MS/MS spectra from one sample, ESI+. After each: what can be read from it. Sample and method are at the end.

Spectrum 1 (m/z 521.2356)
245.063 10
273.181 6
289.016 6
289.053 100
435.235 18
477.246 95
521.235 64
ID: Ion C25H38NaO10+, likely [M+Na]+ of C25H38O10; structure open. (p = 0.98). RT = 11.7 min.
Fragment ions: 273.181 C16H26NaO2+; 289.016 C8H10NaO10+; 289.053 C9H14NaO9+; 435.235 C24H35O7+ loss of CH3NaO3; 521.235 precursor

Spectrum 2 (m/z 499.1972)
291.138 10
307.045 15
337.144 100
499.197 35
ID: Unknown. RT = 11.8 min

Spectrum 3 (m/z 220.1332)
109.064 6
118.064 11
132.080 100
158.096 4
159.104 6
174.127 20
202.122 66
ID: Ion C13H18NO2+, likely [M+H]+ of C13H17NO2; structure open. (p = 0.99). RT = 11.5 min.
Fragment ions: 109.064 C7H9O+; 118.064 C8H8N+; 132.080 C9H10N+ loss of C4H8O2; 158.096 C11H12N+ loss of C2H6O2; 174.127 C12H16N+ loss of CH2O2; 202.122 C13H16NO+ loss of H2O

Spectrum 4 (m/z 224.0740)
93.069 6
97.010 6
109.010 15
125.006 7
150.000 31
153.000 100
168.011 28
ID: Ion C11H14NO2S+, likely [M+H]+ of C11H13NO2S; structure open. Likely class: Benzothiazoles. (p = 0.72). RT = 11.6 min.
Fragment ions: 93.069 C7H9+; 97.010 C5H5S+; 109.010 C6H5S+; 125.006 C6H5OS+ loss of C5H9NO; 150.000 C7H4NOS+ loss of C4H10O; 153.000 C7H5O2S+ loss of C4H9N; 168.011 C7H6NO2S+ loss of C4H8
Chance of each structure for C11H13NO2S [M+H]+: 2-butyl-1-oxo-1,2-benzothiazol-3-one, CCCCN1C(=O)c2ccccc2S1=O (13%); 2-tert-butyl-1-oxo-1,2-benzothiazol-3-one, CC(C)(C)N1C(=O)c2ccccc2S1=O (5%); none of these (82%)

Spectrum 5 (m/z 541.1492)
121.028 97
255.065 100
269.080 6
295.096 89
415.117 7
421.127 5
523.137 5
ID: Ion C31H25O9+; neutral C31H24O9, RDBE 20; structure open. RT = 11.9 min.
Fragment ions: 121.028 C7H5O2+; 255.065 C15H11O4+; 269.080 C16H13O4+; 295.096 C18H15O4+; 415.117 C25H19O6+; 421.127 C24H21O7+; 523.137 C31H23O8+ loss of H2O

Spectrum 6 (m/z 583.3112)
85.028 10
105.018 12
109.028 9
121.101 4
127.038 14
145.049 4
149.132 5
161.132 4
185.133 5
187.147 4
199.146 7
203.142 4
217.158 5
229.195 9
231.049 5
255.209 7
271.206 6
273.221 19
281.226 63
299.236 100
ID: Ion C30H47O11+, likely [M+H]+ of C30H46O11; structure open. Likely class: Steroids and steroid derivatives. (p = 0.96). RT = 12.0 min.
Fragment ions: 85.028 C4H5O2+; 105.018 C3H5O4+; 109.028 C6H5O2+; 121.101 C9H13+; 127.038 C6H7O3+; 145.049 C6H9O4+; 149.132 C11H17+; 161.132 C12H17+; 187.147 C14H19+; 199.146 C15H19+; 203.142 C14H19O+; 217.158 C15H21O+; 229.195 C17H25+; 231.049 C9H11O7+; 255.209 C19H27+; 273.221 C19H29O+; 281.226 C21H29+; 299.236 C21H31O+

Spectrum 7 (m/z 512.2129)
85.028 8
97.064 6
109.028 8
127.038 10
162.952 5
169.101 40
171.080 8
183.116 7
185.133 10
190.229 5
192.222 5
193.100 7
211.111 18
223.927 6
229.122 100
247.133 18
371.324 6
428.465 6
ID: Ion C24H34NO11+, likely [M+NH4]+ of C24H30O11; structure open. (p = 0.96). RT = 11.3 min.
Fragment ions: 85.028 C4H5O2+; 97.064 C6H9O+; 109.028 C6H5O2+; 127.038 C6H7O3+; 169.101 C13H13+; 171.080 C12H11O+; 183.116 C14H15+; 185.133 C14H17+; 193.100 C15H13+; 211.111 C15H15O+; 229.122 C15H17O2+; 247.133 C15H19O3+

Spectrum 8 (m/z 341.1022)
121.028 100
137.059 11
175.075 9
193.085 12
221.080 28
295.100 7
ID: Composition C19H17O6+; not identified further. (p = 0.99). RT = 11.6 min.
Fragment ions: 121.028 C7H5O2+; 137.059 C8H9O2+; 175.075 C11H11O2+; 193.085 C11H13O3+; 221.080 C12H13O4+

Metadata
Organism or sample type: Sorghum bicolor
Mass spectrometer: Orbitrap Fusion
Preparation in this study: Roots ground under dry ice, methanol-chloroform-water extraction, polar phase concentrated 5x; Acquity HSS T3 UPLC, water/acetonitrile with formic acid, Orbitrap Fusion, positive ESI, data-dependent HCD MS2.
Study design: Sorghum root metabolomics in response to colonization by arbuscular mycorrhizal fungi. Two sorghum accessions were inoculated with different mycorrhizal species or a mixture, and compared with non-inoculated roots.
Material: root
Strain: accession PI56
Method: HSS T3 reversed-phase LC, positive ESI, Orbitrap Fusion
Dataset: Sorghum Root Metabolomics
Repository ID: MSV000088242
